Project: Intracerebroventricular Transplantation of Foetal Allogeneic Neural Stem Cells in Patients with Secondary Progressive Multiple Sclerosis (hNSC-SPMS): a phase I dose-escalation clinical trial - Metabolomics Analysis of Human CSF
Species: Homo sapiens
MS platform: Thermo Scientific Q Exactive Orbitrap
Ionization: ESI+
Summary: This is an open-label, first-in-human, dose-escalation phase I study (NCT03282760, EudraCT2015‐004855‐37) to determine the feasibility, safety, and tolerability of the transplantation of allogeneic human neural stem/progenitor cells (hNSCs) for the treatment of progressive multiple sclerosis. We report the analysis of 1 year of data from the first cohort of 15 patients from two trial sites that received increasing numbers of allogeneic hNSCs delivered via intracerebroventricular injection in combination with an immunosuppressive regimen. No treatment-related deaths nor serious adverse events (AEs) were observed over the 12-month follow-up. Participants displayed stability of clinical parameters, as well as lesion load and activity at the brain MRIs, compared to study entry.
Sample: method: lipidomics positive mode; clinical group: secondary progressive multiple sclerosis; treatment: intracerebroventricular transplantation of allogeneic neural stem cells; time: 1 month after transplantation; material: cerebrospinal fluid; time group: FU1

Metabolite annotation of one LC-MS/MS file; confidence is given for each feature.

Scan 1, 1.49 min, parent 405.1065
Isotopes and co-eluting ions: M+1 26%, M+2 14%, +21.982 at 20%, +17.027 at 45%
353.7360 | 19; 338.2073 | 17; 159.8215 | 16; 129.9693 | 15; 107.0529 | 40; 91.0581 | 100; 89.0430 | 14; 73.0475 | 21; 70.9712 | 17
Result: No confident match or formula.

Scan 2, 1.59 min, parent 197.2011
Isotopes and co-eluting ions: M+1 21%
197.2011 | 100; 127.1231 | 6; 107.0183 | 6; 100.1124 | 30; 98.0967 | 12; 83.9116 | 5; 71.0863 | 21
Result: Main product ions: 100.1124 C6H14N+, 71.0863 C5H11+. Ion formula C12H25N2+; adduct and structure open.

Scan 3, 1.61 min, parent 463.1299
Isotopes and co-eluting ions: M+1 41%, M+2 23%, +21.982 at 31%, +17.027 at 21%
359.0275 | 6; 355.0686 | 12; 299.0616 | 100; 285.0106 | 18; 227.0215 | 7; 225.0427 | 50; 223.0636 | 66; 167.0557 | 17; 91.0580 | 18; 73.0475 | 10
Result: Tentative composition C23H22F3N2O3S+. Likely class: Organooxygen compounds.

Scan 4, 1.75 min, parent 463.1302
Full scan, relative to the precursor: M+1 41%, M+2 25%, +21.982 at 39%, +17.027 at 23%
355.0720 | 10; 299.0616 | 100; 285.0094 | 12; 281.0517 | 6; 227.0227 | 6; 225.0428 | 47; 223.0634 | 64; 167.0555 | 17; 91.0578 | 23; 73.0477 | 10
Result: Tentative composition C23H22F3N2O3S+. Likely class: Organooxygen compounds.

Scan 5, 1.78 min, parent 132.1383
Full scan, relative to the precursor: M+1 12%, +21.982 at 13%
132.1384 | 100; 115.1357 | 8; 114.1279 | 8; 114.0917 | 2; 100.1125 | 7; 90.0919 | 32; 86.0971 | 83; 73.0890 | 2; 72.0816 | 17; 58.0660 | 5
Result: Fragments: 90.0919 C4H12NO+, 86.0971 C5H12N+. Ion formula C7H18NO+; adduct and structure open. Likely class: Organonitrogen compounds.

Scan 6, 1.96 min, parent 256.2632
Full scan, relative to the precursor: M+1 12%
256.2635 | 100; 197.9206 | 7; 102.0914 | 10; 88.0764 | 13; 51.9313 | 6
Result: Main product ions: 102.0914 C5H12NO+, 88.0764 C4H10NO+. Ion formula C16H34NO+; adduct and structure open.
Structure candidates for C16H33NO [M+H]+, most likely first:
- N-tetradecylacetamide, CCCCCCCCCCCCCCNC(C)=O (22%)
- Palmitamide, CCCCCCCCCCCCCCCC(N)=O (8%)
- N-(12-methyltridecyl)acetamide, CC(=O)NCCCCCCCCCCCC(C)C (6%)
- other (64%)

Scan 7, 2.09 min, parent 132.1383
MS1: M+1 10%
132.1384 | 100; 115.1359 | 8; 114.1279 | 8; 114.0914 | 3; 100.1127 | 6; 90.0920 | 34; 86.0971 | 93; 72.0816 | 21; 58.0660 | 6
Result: Main product ions: 90.0920 C4H12NO+, 86.0971 C5H12N+. Ion formula C7H18NO+; adduct and structure open. Likely class: Organonitrogen compounds.

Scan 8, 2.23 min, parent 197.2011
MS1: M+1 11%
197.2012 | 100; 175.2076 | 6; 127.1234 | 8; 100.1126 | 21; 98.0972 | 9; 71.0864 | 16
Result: Main product ions: 127.1234 C7H15N2+, 100.1126 C6H14N+, 98.0972 C6H12N+, 71.0864 C5H11+. Ion formula C12H25N2+; adduct and structure open.

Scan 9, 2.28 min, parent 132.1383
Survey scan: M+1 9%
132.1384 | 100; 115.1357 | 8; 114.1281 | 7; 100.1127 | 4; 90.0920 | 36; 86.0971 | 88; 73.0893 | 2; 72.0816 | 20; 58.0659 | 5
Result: Fragments: 90.0920 C4H12NO+, 86.0971 C5H12N+. Ion formula C7H18NO+; adduct and structure open. Likely class: Organonitrogen compounds.

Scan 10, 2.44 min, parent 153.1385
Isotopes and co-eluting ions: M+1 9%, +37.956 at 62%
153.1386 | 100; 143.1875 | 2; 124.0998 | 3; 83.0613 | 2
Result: Ion formula C9H17N2+; adduct and structure open.

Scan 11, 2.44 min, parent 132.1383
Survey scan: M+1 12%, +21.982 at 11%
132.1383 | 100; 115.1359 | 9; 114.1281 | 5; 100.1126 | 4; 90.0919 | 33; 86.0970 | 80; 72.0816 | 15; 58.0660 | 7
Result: Ion formula C7H18NO+; adduct and structure open. Likely class: Organonitrogen compounds.

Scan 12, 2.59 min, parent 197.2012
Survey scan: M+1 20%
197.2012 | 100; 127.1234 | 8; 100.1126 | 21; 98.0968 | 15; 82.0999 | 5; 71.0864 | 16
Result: Main product ions: 127.1234 C7H15N2+, 100.1126 C6H14N+, 98.0968 C6H12N+, 71.0864 C5H11+. Ion formula C12H25N2+; adduct and structure open.

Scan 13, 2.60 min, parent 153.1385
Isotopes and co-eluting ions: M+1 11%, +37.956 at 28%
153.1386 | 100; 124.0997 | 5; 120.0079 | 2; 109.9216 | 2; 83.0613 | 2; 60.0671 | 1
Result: Ion formula C9H17N2+; adduct and structure open.

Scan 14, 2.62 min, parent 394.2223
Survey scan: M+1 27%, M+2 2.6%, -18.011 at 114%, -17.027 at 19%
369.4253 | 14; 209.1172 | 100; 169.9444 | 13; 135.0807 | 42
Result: Assigned ions: 209.1172 C12H17O3+, 135.0807 C9H11O+. Best structure, with high confidence: Bisphenol A bis(2,3-dihydroxypropyl) ether, CC(C)(c1ccc(OCC(O)CO)cc1)c1ccc(OCC(O)CO)cc1 (C21H28O6, [M+NH4]+). Likely class: Benzene and substituted derivatives.
Structure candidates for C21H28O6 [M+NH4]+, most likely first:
- Bisphenol A bis(2,3-dihydroxypropyl) ether, CC(C)(c1ccc(OCC(O)CO)cc1)c1ccc(OCC(O)CO)cc1 (90%)
- other (10%)

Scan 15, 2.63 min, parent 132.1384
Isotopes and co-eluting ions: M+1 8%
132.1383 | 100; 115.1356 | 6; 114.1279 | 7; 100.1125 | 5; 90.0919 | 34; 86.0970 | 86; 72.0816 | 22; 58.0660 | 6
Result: Assigned ions: 90.0919 C4H12NO+, 86.0970 C5H12N+, 72.0816 C4H10N+. Ion formula C7H18NO+; adduct and structure open. Likely class: Organonitrogen compounds.

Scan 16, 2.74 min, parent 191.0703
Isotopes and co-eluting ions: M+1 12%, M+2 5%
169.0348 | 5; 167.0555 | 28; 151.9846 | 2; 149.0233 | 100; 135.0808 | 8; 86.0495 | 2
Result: Fragments: 149.0233 C8H5O3+, 135.0808 C9H11O+. Ion formula C11H11O3+; adduct and structure open.
Structure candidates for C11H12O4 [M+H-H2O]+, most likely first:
- 2-propoxycarbonylbenzoic acid, CCCOC(=O)c1ccccc1C(=O)O (40%)
- other (60%)

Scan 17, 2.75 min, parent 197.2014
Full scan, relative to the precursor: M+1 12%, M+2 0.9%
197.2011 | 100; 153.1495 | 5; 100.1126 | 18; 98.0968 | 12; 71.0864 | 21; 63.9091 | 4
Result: Fragments: 100.1126 C6H14N+, 98.0968 C6H12N+, 71.0864 C5H11+. Tentative composition C12H25N2+.

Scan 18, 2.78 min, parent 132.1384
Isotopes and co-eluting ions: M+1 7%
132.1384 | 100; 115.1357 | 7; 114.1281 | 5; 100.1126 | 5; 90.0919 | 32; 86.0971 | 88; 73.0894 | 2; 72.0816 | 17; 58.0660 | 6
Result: Fragments: 90.0919 C4H12NO+, 86.0971 C5H12N+, 72.0816 C4H10N+, 58.0660 C3H8N+. Ion formula C7H18NO+; adduct and structure open. Likely class: Organonitrogen compounds.

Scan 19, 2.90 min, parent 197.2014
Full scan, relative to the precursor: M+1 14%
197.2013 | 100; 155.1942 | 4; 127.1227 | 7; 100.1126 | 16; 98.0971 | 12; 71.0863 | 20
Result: Peaks explained: 100.1126 C6H14N+, 71.0863 C5H11+. Ion formula C12H25N2+; adduct and structure open.

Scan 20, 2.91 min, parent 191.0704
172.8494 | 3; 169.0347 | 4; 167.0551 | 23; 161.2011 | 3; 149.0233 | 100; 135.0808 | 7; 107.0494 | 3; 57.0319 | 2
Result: Fragments: 149.0233 C8H5O3+, 135.0808 C9H11O+. Ion formula C11H11O3+; adduct and structure open.
Structure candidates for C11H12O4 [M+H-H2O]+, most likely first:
- 2-propoxycarbonylbenzoic acid, CCCOC(=O)c1ccccc1C(=O)O (40%)
- other (60%)

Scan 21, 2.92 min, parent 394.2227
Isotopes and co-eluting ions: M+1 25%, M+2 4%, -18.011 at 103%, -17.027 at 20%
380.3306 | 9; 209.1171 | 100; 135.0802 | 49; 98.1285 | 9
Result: Fragment formulas: 209.1171 C12H17O3+, 135.0802 C9H11O+. Best structure, with high confidence: Bisphenol A bis(2,3-dihydroxypropyl) ether, CC(C)(c1ccc(OCC(O)CO)cc1)c1ccc(OCC(O)CO)cc1 (C21H28O6, [M+NH4]+). Likely class: Benzene and substituted derivatives.
Structure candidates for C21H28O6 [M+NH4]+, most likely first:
- Bisphenol A bis(2,3-dihydroxypropyl) ether, CC(C)(c1ccc(OCC(O)CO)cc1)c1ccc(OCC(O)CO)cc1 (90%)
- other (10%)

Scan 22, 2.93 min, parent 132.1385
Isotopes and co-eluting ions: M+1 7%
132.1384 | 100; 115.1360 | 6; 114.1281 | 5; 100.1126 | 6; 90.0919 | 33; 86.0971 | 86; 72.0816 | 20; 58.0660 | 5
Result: Fragment formulas: 90.0919 C4H12NO+, 86.0971 C5H12N+, 72.0816 C4H10N+. Ion formula C7H18NO+; adduct and structure open. Likely class: Organonitrogen compounds.

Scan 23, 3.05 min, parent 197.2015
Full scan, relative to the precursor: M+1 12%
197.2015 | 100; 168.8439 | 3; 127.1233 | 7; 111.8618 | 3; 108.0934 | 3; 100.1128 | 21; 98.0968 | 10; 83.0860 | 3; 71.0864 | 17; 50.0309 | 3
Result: Ion formula C12H25N2+; adduct and structure open.

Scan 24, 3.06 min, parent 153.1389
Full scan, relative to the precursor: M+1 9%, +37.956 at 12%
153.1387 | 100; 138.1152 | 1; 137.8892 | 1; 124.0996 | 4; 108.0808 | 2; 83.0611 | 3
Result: Peaks explained: 108.0808 C7H10N+, 83.0611 C4H7N2+. Ion formula C9H17N2+; adduct and structure open.

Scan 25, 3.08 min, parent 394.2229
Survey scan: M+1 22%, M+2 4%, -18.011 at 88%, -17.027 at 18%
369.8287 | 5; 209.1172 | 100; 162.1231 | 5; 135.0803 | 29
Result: Fragment formulas: 209.1172 C12H17O3+, 135.0803 C9H11O+. Best structure, with high confidence: Bisphenol A bis(2,3-dihydroxypropyl) ether, CC(C)(c1ccc(OCC(O)CO)cc1)c1ccc(OCC(O)CO)cc1 (C21H28O6, [M+NH4]+). Likely class: Benzene and substituted derivatives.
Structure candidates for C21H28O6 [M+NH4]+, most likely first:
- Bisphenol A bis(2,3-dihydroxypropyl) ether, CC(C)(c1ccc(OCC(O)CO)cc1)c1ccc(OCC(O)CO)cc1 (90%)
- other (10%)

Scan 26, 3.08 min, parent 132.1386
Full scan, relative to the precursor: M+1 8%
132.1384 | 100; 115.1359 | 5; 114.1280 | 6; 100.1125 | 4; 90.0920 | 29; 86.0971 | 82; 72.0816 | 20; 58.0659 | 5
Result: Fragments: 114.1280 C7H16N+, 100.1125 C6H14N+, 90.0920 C4H12NO+, 86.0971 C5H12N+, 72.0816 C4H10N+, 58.0659 C3H8N+. Ion formula C7H18NO+; adduct and structure open. Likely class: Organonitrogen compounds.

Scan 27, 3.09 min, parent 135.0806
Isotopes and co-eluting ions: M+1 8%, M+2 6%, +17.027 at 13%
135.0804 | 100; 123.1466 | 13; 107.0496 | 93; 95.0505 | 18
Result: Main product ions: 107.0496 C7H7O+, 95.0505 C6H7O+. Ion formula C9H11O+; adduct and structure open.
Structure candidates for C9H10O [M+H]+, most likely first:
- anol, CC=Cc1ccc(O)cc1 (3%)
- 3-methyl-2-oxabicyclo[3.3.1]nona-1(8),5(9),6-triene, CC1Cc2cccc(c2)O1 (3%)
- Chromane, c1ccc2c(c1)CCCO2 (3%)
- 2-ethoxybicyclo[4.1.0]hepta-1(6),2,4-triene, CCOc1cccc2c1C2 (3%)
- other (88%)

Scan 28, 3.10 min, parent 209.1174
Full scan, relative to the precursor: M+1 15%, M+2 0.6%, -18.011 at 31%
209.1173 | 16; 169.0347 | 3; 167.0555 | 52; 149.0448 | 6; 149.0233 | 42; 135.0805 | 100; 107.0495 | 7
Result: Main product ions: 135.0805 C9H11O+, 107.0495 C7H7O+. Ion formula C12H17O3+; adduct and structure open. Possibly formed in the source.

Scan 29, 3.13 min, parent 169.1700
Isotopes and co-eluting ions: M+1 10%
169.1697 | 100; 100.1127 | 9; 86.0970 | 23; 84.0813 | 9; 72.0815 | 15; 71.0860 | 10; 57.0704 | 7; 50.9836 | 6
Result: Peaks explained: 86.0970 C5H12N+, 84.0813 C5H10N+, 72.0815 C4H10N+, 71.0860 C5H11+. Ion formula C10H21N2+; adduct and structure open.

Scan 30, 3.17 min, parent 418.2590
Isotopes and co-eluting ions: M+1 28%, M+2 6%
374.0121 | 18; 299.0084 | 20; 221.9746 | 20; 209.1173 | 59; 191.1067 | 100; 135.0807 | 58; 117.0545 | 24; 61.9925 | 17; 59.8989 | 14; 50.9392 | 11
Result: Main product ions: 209.1173 C12H17O3+, 191.1067 C12H15O2+, 135.0807 C9H11O+, 117.0545 C5H9O3+. C24H36NO5+; most likely C24H32O5 as [M+NH4]+. No structure assigned. Likely class: Benzene and substituted derivatives.
Structure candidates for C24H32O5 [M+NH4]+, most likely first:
- CCCOCC(O)COc1ccc(C(C)(C)c2ccc(OCC3CO3)cc2)cc1 (27%)
- CC(C)OCC(O)COc1ccc(C(C)(C)c2ccc(OCC3CO3)cc2)cc1 (in silico) (16%)
- other (57%)
